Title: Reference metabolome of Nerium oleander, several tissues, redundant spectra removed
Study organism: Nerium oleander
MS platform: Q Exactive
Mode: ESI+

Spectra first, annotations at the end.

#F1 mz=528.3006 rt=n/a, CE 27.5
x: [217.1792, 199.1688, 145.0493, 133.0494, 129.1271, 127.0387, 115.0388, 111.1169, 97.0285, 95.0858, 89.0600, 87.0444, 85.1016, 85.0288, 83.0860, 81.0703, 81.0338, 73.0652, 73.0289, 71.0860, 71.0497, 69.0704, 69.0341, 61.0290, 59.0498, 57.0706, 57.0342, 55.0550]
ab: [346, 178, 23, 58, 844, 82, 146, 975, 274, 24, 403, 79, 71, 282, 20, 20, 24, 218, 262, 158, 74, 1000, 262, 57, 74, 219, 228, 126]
ann: ["C12H25O3+", "C12H23O2+", null, "C5H9O4+", "C8H17O+", "C6H7O3+", "C5H7O3+", "C8H15+", "C5H5O2+", null, "C4H9O2+", "C4H7O2+", "C6H13+", "C4H5O2+", null, null, null, "C4H9O+", "C3H5O2+", "C5H11+", "C4H7O+", "C5H9+", "C4H5O+", "C2H5O2+", "C3H7O+", "C4H9+", "C3H5O+", "C4H7+"]
#F2 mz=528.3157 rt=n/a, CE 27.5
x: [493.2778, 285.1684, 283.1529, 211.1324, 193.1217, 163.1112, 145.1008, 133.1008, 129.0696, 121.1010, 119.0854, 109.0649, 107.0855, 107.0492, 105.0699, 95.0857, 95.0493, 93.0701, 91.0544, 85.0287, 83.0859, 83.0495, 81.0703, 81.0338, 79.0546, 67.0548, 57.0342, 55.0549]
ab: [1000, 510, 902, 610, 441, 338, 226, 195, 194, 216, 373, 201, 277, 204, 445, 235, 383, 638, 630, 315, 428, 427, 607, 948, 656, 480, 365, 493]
ann: ["C27H41O8+ loss of H2O + NH3", "C15H25O5+", "C15H23O5+", "C12H19O3+", "C12H17O2+", "C11H15O+", "C11H13+", "C10H13+", "C10H9+", "C9H13+", "C9H11+", "C7H9O+", "C8H11+", "C7H7O+", "C8H9+", "C7H11+", "C6H7O+", "C7H9+", "C7H7+", "C4H5O2+", "C6H11+", "C5H7O+", "C6H9+", "C5H5O+", "C6H7+", "C5H7+", "C3H5O+", "C4H7+"]
#F3 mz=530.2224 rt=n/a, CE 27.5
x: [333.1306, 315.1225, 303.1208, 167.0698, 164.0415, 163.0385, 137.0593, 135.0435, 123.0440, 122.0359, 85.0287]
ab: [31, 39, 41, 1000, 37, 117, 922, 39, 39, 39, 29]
ann: [null, null, null, "C9H11O3+", null, "C9H7O3+", "C8H9O2+", null, null, null, null]
#F4 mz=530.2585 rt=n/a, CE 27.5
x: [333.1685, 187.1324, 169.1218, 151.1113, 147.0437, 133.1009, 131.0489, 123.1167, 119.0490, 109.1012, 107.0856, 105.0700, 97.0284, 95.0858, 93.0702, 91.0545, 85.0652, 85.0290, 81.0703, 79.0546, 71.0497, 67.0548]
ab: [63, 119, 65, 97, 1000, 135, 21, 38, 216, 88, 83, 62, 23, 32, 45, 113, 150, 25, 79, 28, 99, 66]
ann: ["C19H25O5+", "C10H19O3+", "C10H17O2+", "C10H15O+", "C9H7O2+", "C10H13+", null, null, "C8H7O+", "C8H13+", "C8H11+", "C8H9+", null, null, "C7H9+", "C7H7+", "C5H9O+", null, "C6H9+", null, "C4H7O+", "C5H7+"]
#F5 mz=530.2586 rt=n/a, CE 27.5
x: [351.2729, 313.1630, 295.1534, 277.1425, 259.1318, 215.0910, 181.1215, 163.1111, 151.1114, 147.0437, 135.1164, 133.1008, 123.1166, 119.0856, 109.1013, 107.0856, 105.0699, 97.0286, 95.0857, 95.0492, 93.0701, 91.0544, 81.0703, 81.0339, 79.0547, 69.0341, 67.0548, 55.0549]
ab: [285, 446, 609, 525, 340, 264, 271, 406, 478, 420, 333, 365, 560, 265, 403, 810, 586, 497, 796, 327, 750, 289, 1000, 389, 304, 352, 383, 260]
ann: [null, null, "C16H23O5+", "C16H21O4+", "C16H19O3+", "C10H15O5+", "C11H17O2+", "C11H15O+", "C10H15O+", "C9H7O2+", "C10H15+", "C10H13+", "C9H15+", "C9H11+", "C8H13+", "C8H11+", "C8H9+", "C5H5O2+", "C7H11+", "C6H7O+", "C7H9+", "C7H7+", "C6H9+", "C5H5O+", "C6H7+", "C4H5O+", "C5H7+", "C4H7+"]

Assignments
F1 (528.3006): Ion C23H46NO12+, likely [M+NH4]+ of C23H42O12; structure open.
F2 (528.3157): Ion C27H46NO9+, likely [M+NH4]+ of C27H42O9; structure open.
F3 (530.2224): Ion C24H36NO12+, likely [M+NH4]+ of C24H32O12; structure open.
F4 (530.2585): Ion C25H40NO11+, likely [M+NH4]+ of C25H36O11; structure open.
F5 (530.2586): Ion C25H40NO11+, likely [M+NH4]+ of C25H36O11; structure open.
